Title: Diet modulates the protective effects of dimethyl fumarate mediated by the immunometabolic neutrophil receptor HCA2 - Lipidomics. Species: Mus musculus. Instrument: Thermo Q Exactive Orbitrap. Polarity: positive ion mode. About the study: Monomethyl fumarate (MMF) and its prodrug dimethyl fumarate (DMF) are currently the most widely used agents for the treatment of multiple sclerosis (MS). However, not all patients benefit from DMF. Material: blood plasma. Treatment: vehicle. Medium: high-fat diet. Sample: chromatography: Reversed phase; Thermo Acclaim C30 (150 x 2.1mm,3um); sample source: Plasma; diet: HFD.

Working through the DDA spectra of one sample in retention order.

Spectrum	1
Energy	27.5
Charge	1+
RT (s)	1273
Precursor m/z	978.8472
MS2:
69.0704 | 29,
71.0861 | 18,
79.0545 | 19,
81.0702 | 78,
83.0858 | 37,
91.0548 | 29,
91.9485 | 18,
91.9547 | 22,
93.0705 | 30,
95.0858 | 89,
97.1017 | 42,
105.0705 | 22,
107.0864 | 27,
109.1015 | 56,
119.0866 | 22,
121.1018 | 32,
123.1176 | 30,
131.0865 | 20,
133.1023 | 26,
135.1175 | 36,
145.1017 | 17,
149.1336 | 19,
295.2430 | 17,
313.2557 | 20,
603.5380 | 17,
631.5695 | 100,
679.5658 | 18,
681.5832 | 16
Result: Ion formula probably C63H112NO6+.
Peaks: 69.0704 = C5H9+ | 71.0861 = C5H11+ | 79.0545 = C6H7+ | 81.0702 = C6H9+ | 83.0858 = C6H11+ | 91.0548 = C7H7+ | 93.0705 = C7H9+ | 95.0858 = C7H11+ | 97.1017 = C7H13+ | 105.0705 = C8H9+ | 107.0864 = C8H11+ | 109.1015 = C8H13+ | 119.0866 = C9H11+ | 121.1018 = C9H13+ | 123.1176 = C9H15+ | 131.0865 = C10H11+ | 133.1023 = C10H13+ | 135.1175 = C10H15+ | 145.1017 = C11H13+ | 149.1336 = C11H17+ | 295.2430 = C22H31+ | 313.2557 = C22H33O+ | 603.5380 = C39H71O4+ | 631.5695 = C41H75O4+ | 679.5658 = C45H75O4+ | 681.5832 = C45H77O4+

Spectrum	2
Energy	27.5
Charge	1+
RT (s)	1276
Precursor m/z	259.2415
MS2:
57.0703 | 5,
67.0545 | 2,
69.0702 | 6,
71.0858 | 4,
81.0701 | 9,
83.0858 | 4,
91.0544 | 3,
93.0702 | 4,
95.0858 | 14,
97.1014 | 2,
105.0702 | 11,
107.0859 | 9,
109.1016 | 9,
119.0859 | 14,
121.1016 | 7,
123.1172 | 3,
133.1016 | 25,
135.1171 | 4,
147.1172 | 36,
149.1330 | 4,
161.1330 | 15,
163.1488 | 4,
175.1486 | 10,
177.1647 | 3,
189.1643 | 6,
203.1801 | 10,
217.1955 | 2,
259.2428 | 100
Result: The ion is C19H31+. Estimated probability 0.95.
Peaks: 57.0703 = C4H9+ | 67.0545 = C5H7+ | 69.0702 = C5H9+ | 71.0858 = C5H11+ | 81.0701 = C6H9+ | 83.0858 = C6H11+ | 91.0544 = C7H7+ | 93.0702 = C7H9+ | 95.0858 = C7H11+ | 97.1014 = C7H13+ | 105.0702 = C8H9+ | 107.0859 = C8H11+ | 109.1016 = C8H13+ | 119.0859 = C9H11+ | 121.1016 = C9H13+ | 123.1172 = C9H15+ | 133.1016 = C10H13+ | 135.1171 = C10H15+ | 147.1172 = C11H15+ | 149.1330 = C11H17+ | 161.1330 = C12H17+ (C7H14 lost) | 163.1488 = C12H19+ (C7H12 lost) | 175.1486 = C13H19+ (C6H12 lost) | 177.1647 = C13H21+ (C6H10 lost) | 189.1643 = C14H21+ (C5H10 lost) | 203.1801 = C15H23+ (C4H8 lost) | 217.1955 = C16H25+ (C3H6 lost) | 259.2428 = C19H31+ (precursor)

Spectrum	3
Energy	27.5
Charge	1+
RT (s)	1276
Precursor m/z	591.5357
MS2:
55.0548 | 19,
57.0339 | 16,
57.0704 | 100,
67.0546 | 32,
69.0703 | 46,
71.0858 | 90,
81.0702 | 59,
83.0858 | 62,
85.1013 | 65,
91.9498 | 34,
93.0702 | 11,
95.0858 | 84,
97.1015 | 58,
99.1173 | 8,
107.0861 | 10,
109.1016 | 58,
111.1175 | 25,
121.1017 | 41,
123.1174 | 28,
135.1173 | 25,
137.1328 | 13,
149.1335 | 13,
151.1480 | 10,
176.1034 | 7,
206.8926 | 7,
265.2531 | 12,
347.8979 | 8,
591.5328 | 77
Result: Ion C38H71O4+, likely [M+H-H2O]+ of C38H72O5; structure open. Estimated probability 0.96.
Peaks: 55.0548 = C4H7+ | 57.0339 = C3H5O+ | 57.0704 = C4H9+ | 67.0546 = C5H7+ | 69.0703 = C5H9+ | 71.0858 = C5H11+ | 81.0702 = C6H9+ | 83.0858 = C6H11+ | 85.1013 = C6H13+ | 93.0702 = C7H9+ | 95.0858 = C7H11+ | 97.1015 = C7H13+ | 99.1173 = C7H15+ | 107.0861 = C8H11+ | 109.1016 = C8H13+ | 111.1175 = C8H15+ | 121.1017 = C9H13+ | 123.1174 = C9H15+ | 135.1173 = C10H15+ | 137.1328 = C10H17+ | 149.1335 = C11H17+ | 151.1480 = C11H19+ | 265.2531 = C18H33O+ | 591.5328 = C38H71O4+ (precursor)

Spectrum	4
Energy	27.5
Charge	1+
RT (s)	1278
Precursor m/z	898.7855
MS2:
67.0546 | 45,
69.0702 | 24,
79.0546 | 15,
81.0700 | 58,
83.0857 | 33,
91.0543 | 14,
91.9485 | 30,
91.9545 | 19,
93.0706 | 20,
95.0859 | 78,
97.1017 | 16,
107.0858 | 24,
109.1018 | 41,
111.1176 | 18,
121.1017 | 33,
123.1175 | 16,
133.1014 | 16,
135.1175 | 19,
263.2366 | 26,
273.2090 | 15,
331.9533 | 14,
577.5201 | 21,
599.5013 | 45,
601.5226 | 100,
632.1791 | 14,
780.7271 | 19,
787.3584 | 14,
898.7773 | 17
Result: Ion C57H104NO6+, likely [M+NH4]+ of C57H100O6; structure open. Class: Glycerolipids. Estimated probability 0.95.
Peaks: 67.0546 = C5H7+ | 69.0702 = C5H9+ | 79.0546 = C6H7+ | 81.0700 = C6H9+ | 83.0857 = C6H11+ | 91.0543 = C7H7+ | 93.0706 = C7H9+ | 95.0859 = C7H11+ | 97.1017 = C7H13+ | 107.0858 = C8H11+ | 109.1018 = C8H13+ | 111.1176 = C8H15+ | 121.1017 = C9H13+ | 123.1175 = C9H15+ | 133.1014 = C10H13+ | 135.1175 = C10H15+ | 263.2366 = C18H31O+ | 273.2090 = C18H27NO+• | 577.5201 = C37H69O4+ | 599.5013 = C39H67O4+ | 601.5226 = C39H69O4+ | 780.7271 = C52H94NO3+

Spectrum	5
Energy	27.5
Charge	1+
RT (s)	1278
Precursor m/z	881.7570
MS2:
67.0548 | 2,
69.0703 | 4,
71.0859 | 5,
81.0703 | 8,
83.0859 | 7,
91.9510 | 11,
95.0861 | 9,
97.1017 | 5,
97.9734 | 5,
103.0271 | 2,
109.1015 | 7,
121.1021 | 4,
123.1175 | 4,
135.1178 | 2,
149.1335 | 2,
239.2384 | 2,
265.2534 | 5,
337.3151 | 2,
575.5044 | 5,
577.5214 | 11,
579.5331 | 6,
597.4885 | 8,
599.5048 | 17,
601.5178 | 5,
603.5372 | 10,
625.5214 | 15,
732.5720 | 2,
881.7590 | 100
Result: Ion formula probably C55H102NaO6+.
Peaks: 67.0548 = C5H7+ | 69.0703 = C5H9+ | 71.0859 = C5H11+ | 81.0703 = C6H9+ | 83.0859 = C6H11+ | 95.0861 = C7H11+ | 97.1017 = C7H13+ | 109.1015 = C8H13+ | 121.1021 = C9H13+ | 123.1175 = C9H15+ | 135.1178 = C10H15+ | 149.1335 = C11H17+ | 239.2384 = C16H31O+ | 265.2534 = C18H33O+ | 597.4885 = C37H66NaO4+ | 625.5214 = C39H70NaO4+ | 881.7590 = C55H102NaO6+ (precursor)

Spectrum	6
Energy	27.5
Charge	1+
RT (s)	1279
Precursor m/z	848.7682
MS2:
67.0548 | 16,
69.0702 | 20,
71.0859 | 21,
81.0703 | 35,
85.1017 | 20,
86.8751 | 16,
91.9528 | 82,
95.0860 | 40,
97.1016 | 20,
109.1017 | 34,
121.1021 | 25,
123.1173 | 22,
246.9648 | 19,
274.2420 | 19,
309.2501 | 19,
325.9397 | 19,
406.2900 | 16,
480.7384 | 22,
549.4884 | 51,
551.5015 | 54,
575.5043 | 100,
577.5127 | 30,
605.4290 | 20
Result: The ion is C53H102NO6+. Class: Glycerolipids. Estimated probability 1.00.
Peaks: 67.0548 = C5H7+ | 69.0702 = C5H9+ | 71.0859 = C5H11+ | 81.0703 = C6H9+ | 85.1017 = C6H13+ | 95.0860 = C7H11+ | 97.1016 = C7H13+ | 109.1017 = C8H13+ | 121.1021 = C9H13+ | 123.1173 = C9H15+ | 549.4884 = C35H65O4+ | 551.5015 = C35H67O4+ | 575.5043 = C37H67O4+ | 577.5127 = C36H67NO4+•

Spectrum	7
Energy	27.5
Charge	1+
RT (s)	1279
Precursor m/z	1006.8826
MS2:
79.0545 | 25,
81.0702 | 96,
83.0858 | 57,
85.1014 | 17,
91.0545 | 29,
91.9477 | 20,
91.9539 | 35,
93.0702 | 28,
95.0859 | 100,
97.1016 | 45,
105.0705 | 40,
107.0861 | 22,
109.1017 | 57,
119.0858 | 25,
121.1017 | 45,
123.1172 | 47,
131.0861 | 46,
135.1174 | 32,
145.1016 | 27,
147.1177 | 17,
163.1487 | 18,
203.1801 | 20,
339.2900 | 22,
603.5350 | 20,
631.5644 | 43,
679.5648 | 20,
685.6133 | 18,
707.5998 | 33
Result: [M+NH4]+ of TG 62:7, C65H112O6 (rule-based lipid annotation).
Peaks: 79.0545 = C6H7+ | 81.0702 = C6H9+ | 83.0858 = C6H11+ | 85.1014 = C6H13+ | 91.0545 = C7H7+ | 93.0702 = C7H9+ | 95.0859 = C7H11+ | 97.1016 = C7H13+ | 105.0705 = C8H9+ | 107.0861 = C8H11+ | 109.1017 = C8H13+ | 119.0858 = C9H11+ | 121.1017 = C9H13+ | 123.1172 = C9H15+ | 131.0861 = C10H11+ | 135.1174 = C10H15+ | 145.1016 = C11H13+ | 147.1177 = C11H15+ | 163.1487 = C12H19+ | 203.1801 = C15H23+ | 339.2900 = C21H39O3+ | 603.5350 = C39H71O4+ | 631.5644 = C41H75O4+ | 679.5648 = C45H75O4+ | 685.6133 = C45H81O4+ | 707.5998 = C47H79O4+

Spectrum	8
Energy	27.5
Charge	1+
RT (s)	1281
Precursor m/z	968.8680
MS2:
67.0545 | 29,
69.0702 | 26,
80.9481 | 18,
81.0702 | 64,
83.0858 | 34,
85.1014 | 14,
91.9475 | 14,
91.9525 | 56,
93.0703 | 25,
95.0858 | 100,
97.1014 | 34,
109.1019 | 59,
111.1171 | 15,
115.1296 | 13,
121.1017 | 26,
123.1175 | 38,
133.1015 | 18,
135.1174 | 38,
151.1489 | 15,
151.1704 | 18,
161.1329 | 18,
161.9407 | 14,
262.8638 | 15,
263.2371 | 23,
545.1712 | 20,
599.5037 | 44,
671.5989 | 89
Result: [M+NH4]+ of TG 59:5, C62H110O6 (rule-based lipid annotation).
Peaks: 67.0545 = C5H7+ | 69.0702 = C5H9+ | 81.0702 = C6H9+ | 83.0858 = C6H11+ | 85.1014 = C6H13+ | 93.0703 = C7H9+ | 95.0858 = C7H11+ | 97.1014 = C7H13+ | 109.1019 = C8H13+ | 111.1171 = C8H15+ | 121.1017 = C9H13+ | 123.1175 = C9H15+ | 133.1015 = C10H13+ | 135.1174 = C10H15+ | 151.1489 = C11H19+ | 161.1329 = C12H17+ | 263.2371 = C18H31O+ | 599.5037 = C39H67O4+ | 671.5989 = C44H79O4+

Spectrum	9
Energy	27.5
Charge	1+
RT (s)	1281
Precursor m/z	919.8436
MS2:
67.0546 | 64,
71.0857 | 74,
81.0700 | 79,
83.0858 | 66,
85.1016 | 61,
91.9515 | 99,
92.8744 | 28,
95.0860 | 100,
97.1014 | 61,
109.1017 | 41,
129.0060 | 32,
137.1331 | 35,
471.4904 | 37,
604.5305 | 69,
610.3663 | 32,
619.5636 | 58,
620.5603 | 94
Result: The ion is C57H111N2O6+. Another ion of the same compound would help confirm this. Estimated probability 0.92.
Peaks: 67.0546 = C5H7+ | 71.0857 = C5H11+ | 81.0700 = C6H9+ | 83.0858 = C6H11+ | 85.1016 = C6H13+ | 95.0860 = C7H11+ | 97.1014 = C7H13+ | 109.1017 = C8H13+ | 129.0060 = C4H3NO4+• | 137.1331 = C10H17+ | 471.4904 = C29H63N2O2+ | 604.5305 = C38H70NO4+ | 620.5603 = C39H74NO4+

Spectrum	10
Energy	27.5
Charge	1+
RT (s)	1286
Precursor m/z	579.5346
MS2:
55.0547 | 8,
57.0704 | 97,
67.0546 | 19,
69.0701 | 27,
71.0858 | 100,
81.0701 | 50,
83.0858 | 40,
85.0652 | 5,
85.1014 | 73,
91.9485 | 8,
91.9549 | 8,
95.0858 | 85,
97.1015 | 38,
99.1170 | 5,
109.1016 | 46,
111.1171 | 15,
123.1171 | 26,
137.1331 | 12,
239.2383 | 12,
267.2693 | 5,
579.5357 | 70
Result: The ion is C37H71O4+. Estimated probability 1.00.
Peaks: 55.0547 = C4H7+ | 57.0704 = C4H9+ | 67.0546 = C5H7+ | 69.0701 = C5H9+ | 71.0858 = C5H11+ | 81.0701 = C6H9+ | 83.0858 = C6H11+ | 85.0652 = C5H9O+ | 85.1014 = C6H13+ | 95.0858 = C7H11+ | 97.1015 = C7H13+ | 99.1170 = C7H15+ | 109.1016 = C8H13+ | 111.1171 = C8H15+ | 123.1171 = C9H15+ | 137.1331 = C10H17+ | 239.2383 = C16H31O+ | 267.2693 = C18H35O+ | 579.5357 = C37H71O4+ (precursor)

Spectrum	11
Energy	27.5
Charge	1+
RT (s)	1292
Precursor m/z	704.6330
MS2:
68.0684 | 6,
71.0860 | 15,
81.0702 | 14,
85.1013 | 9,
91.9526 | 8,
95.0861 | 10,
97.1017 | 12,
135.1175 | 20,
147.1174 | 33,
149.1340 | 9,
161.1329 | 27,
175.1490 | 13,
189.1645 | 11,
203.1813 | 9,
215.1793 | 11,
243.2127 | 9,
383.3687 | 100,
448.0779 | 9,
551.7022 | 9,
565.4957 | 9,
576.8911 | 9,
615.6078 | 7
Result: Ion C48H82NO2+, likely [M+NH4]+ of C48H78O2; structure open. Class: Steroids and steroid derivatives. Estimated probability 0.96.
Chance of each structure for C48H78O2 [M+NH4]+: CCCCCC=CCC=CCC=CCCCCCCC(=O)OC1CCC2(C)C(=CCC3C2CCC2(C)C(C(C)C=CC(C)C(C)C)CCC32)C1 (0.50) | CCC=CCC=CCC=CCC=CCCCCCC(=O)OC1CCC2(C)C(=CCC3C2CCC2(C)C(C(C)CCC(CC)C(C)C)CCC32)C1 (0.06) | not listed (0.44)
Peaks: 71.0860 = C5H11+ | 81.0702 = C6H9+ | 85.1013 = C6H13+ | 95.0861 = C7H11+ | 97.1017 = C7H13+ | 135.1175 = C10H15+ | 147.1174 = C11H15+ | 149.1340 = C11H17+ | 161.1329 = C12H17+ | 175.1490 = C13H19+ | 189.1645 = C14H21+ | 203.1813 = C15H23+ | 215.1793 = C16H23+ | 243.2127 = C18H27+ | 383.3687 = C28H47+ | 565.4957 = C39H65O2+ | 615.6078 = C42H79O2+ (C6H3N lost)

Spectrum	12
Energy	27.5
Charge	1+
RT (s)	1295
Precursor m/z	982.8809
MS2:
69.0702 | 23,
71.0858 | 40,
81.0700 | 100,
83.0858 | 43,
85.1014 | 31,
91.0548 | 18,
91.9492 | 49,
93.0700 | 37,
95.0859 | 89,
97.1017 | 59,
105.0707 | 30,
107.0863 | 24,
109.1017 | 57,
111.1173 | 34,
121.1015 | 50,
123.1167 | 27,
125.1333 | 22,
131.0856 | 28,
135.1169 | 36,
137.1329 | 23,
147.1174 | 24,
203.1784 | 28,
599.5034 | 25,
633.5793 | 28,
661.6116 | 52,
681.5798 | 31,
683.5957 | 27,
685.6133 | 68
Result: Lipid: TG 60:5 (C63H112O6, [M+NH4]+).
Peaks: 69.0702 = C5H9+ | 71.0858 = C5H11+ | 81.0700 = C6H9+ | 83.0858 = C6H11+ | 85.1014 = C6H13+ | 91.0548 = C7H7+ | 93.0700 = C7H9+ | 95.0859 = C7H11+ | 97.1017 = C7H13+ | 105.0707 = C8H9+ | 107.0863 = C8H11+ | 109.1017 = C8H13+ | 111.1173 = C8H15+ | 121.1015 = C9H13+ | 123.1167 = C9H15+ | 125.1333 = C9H17+ | 131.0856 = C10H11+ | 135.1169 = C10H15+ | 137.1329 = C10H17+ | 147.1174 = C11H15+ | 599.5034 = C39H67O4+ | 633.5793 = C41H77O4+ | 661.6116 = C43H81O4+ | 681.5798 = C45H77O4+ | 683.5957 = C45H79O4+ | 685.6133 = C45H81O4+

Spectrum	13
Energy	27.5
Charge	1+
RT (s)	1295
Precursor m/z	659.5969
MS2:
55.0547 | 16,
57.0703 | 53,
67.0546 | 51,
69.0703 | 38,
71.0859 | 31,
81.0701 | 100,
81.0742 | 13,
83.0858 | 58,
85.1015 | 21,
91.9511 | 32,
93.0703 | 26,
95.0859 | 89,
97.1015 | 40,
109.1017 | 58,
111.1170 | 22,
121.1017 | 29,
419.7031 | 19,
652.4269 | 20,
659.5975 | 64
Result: Ion C43H79O4+, likely [M+H-H2O]+ of C43H80O5; structure open. Class: Glycerolipids. Estimated probability 0.92.
Peaks: 55.0547 = C4H7+ | 57.0703 = C4H9+ | 67.0546 = C5H7+ | 69.0703 = C5H9+ | 71.0859 = C5H11+ | 81.0701 = C6H9+ | 83.0858 = C6H11+ | 85.1015 = C6H13+ | 93.0703 = C7H9+ | 95.0859 = C7H11+ | 97.1015 = C7H13+ | 109.1017 = C8H13+ | 111.1170 = C8H15+ | 121.1017 = C9H13+ | 659.5975 = C43H79O4+ (precursor)

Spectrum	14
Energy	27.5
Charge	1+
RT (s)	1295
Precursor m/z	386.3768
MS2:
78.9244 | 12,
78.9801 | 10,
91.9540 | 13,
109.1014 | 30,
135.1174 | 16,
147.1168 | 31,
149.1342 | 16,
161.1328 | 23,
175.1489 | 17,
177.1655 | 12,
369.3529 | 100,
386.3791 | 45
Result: The ion is C27H48N+. Estimated probability 1.00.
Peaks: 109.1014 = C8H13+ | 135.1174 = C10H15+ | 147.1168 = C11H15+ | 161.1328 = C12H17+ | 175.1489 = C13H19+ | 177.1655 = C13H21+ | 369.3529 = C27H45+ (NH3 lost) | 386.3791 = C27H48N+ (precursor)

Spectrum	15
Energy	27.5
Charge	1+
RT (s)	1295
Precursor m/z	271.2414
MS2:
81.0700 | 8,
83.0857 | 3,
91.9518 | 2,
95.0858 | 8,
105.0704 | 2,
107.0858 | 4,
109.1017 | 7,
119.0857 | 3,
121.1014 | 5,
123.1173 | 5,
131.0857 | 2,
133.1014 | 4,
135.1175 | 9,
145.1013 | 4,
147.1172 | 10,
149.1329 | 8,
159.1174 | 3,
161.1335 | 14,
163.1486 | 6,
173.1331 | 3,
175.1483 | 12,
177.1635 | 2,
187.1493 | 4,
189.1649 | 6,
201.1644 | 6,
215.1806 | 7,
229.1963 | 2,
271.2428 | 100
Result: The ion is C20H31+. Estimated probability 1.00.
Peaks: 81.0700 = C6H9+ | 83.0857 = C6H11+ | 95.0858 = C7H11+ | 105.0704 = C8H9+ | 107.0858 = C8H11+ | 109.1017 = C8H13+ | 119.0857 = C9H11+ | 121.1014 = C9H13+ | 123.1173 = C9H15+ | 131.0857 = C10H11+ | 133.1014 = C10H13+ | 135.1175 = C10H15+ | 145.1013 = C11H13+ | 147.1172 = C11H15+ | 149.1329 = C11H17+ | 159.1174 = C12H15+ | 161.1335 = C12H17+ | 163.1486 = C12H19+ | 173.1331 = C13H17+ (C7H14 lost) | 175.1483 = C13H19+ (C7H12 lost) | 177.1635 = C13H21+ (C7H10 lost) | 187.1493 = C14H19+ (C6H12 lost) | 189.1649 = C14H21+ (C6H10 lost) | 201.1644 = C15H21+ (C5H10 lost) | 215.1806 = C16H23+ (C4H8 lost) | 229.1963 = C17H25+ (C3H6 lost) | 271.2428 = C20H31+ (precursor)

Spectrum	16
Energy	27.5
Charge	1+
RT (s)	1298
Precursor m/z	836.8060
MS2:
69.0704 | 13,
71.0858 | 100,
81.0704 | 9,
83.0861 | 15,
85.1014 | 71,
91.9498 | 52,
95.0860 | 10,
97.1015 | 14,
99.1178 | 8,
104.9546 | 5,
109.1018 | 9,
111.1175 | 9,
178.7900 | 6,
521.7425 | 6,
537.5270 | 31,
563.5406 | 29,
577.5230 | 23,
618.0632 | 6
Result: Ion C53H106NO5+, likely [M+NH4]+ of C53H102O5; structure open. Class: Glycerolipids. Estimated probability 0.96.
Peaks: 69.0704 = C5H9+ | 71.0858 = C5H11+ | 81.0704 = C6H9+ | 83.0861 = C6H11+ | 85.1014 = C6H13+ | 95.0860 = C7H11+ | 97.1015 = C7H13+ | 99.1178 = C7H15+ | 109.1018 = C8H13+ | 111.1175 = C8H15+ | 537.5270 = C35H69O3+ | 563.5406 = C37H71O3+

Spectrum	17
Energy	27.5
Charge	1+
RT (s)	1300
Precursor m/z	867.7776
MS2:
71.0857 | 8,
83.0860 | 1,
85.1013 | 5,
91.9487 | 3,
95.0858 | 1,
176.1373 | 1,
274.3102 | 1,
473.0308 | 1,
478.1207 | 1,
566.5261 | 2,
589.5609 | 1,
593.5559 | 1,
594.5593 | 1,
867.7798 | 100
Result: Ion formula probably C55H104NaO5+.
Peaks: 71.0857 = C5H11+ | 83.0860 = C6H11+ | 85.1013 = C6H13+ | 95.0858 = C7H11+ | 589.5609 = C39H73O3+ | 593.5559 = C38H73O4+ | 867.7798 = C55H104NaO5+ (precursor)

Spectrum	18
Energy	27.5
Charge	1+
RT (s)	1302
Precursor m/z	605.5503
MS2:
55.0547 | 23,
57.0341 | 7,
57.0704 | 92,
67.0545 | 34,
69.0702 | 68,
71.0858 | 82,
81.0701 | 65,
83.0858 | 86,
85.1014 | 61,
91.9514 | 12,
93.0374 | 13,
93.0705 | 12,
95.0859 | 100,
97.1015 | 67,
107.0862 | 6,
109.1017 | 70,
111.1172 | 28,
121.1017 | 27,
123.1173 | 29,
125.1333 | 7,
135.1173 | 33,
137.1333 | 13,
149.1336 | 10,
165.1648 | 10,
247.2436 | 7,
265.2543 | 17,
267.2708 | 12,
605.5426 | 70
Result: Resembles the [M+H-H2O]+ spectrum of DG 34:1 (m/z 577.5190); the precursor differs by +C2H4. Ion formula C39H73O4+. Most simply C2H4 more (chain two carbons longer, or two methyls), position undetermined. The formula is firmer than the structure.
Peaks: 55.0547 = C4H7+ | 57.0704 = C4H9+ | 67.0545 = C5H7+ | 69.0702 = C5H9+ | 71.0858 = C5H11+ | 81.0701 = C6H9+ | 83.0858 = C6H11+ | 85.1014 = C6H13+ | 93.0705 = C7H9+ | 95.0859 = C7H11+ | 97.1015 = C7H13+ | 107.0862 = C8H11+ | 109.1017 = C8H13+ | 111.1172 = C8H15+ | 121.1017 = C9H13+ | 123.1173 = C9H15+ | 125.1333 = C9H17+ | 135.1173 = C10H15+ | 137.1333 = C10H17+ | 149.1336 = C11H17+ | 165.1648 = C12H21+ | 247.2436 = C18H31+ | 265.2543 = C18H33O+ | 267.2708 = C18H35O+

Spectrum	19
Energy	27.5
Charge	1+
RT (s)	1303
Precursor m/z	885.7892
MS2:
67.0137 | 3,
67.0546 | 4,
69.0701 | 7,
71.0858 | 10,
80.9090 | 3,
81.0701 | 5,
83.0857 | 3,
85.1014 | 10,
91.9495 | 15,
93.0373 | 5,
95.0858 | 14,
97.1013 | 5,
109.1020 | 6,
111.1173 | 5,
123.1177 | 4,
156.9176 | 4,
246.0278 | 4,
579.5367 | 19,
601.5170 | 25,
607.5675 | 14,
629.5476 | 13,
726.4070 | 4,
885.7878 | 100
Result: Ion C55H106NaO6+, likely [M+Na]+ of C55H106O6; structure open. Class: Glycerolipids. Estimated probability 0.90.
Peaks: 67.0546 = C5H7+ | 69.0701 = C5H9+ | 71.0858 = C5H11+ | 81.0701 = C6H9+ | 83.0857 = C6H11+ | 85.1014 = C6H13+ | 95.0858 = C7H11+ | 97.1013 = C7H13+ | 109.1020 = C8H13+ | 111.1173 = C8H15+ | 123.1177 = C9H15+ | 601.5170 = C37H70NaO4+ | 629.5476 = C39H74NaO4+ | 885.7878 = C55H106NaO6+ (precursor)

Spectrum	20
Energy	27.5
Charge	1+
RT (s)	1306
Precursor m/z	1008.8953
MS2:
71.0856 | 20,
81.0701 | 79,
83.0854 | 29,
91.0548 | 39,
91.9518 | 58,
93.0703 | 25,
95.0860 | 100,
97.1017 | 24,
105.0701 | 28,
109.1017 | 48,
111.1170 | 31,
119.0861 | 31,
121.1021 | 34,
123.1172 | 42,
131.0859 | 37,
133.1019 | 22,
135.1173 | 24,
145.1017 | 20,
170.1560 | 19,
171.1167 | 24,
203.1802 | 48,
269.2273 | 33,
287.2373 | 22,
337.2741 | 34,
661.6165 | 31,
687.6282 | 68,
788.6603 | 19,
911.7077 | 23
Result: Ion C65H118NO6+, likely [M+NH4]+ of C65H114O6; structure open. Estimated probability 0.97.
Peaks: 71.0856 = C5H11+ | 81.0701 = C6H9+ | 83.0854 = C6H11+ | 91.0548 = C7H7+ | 93.0703 = C7H9+ | 95.0860 = C7H11+ | 97.1017 = C7H13+ | 105.0701 = C8H9+ | 109.1017 = C8H13+ | 111.1170 = C8H15+ | 119.0861 = C9H11+ | 121.1021 = C9H13+ | 123.1172 = C9H15+ | 131.0859 = C10H11+ | 133.1019 = C10H13+ | 135.1173 = C10H15+ | 145.1017 = C11H13+ | 171.1167 = C13H15+ | 203.1802 = C15H23+ | 269.2273 = C20H29+ | 287.2373 = C20H31O+ | 337.2741 = C21H37O3+ | 661.6165 = C43H81O4+ | 687.6282 = C45H83O4+
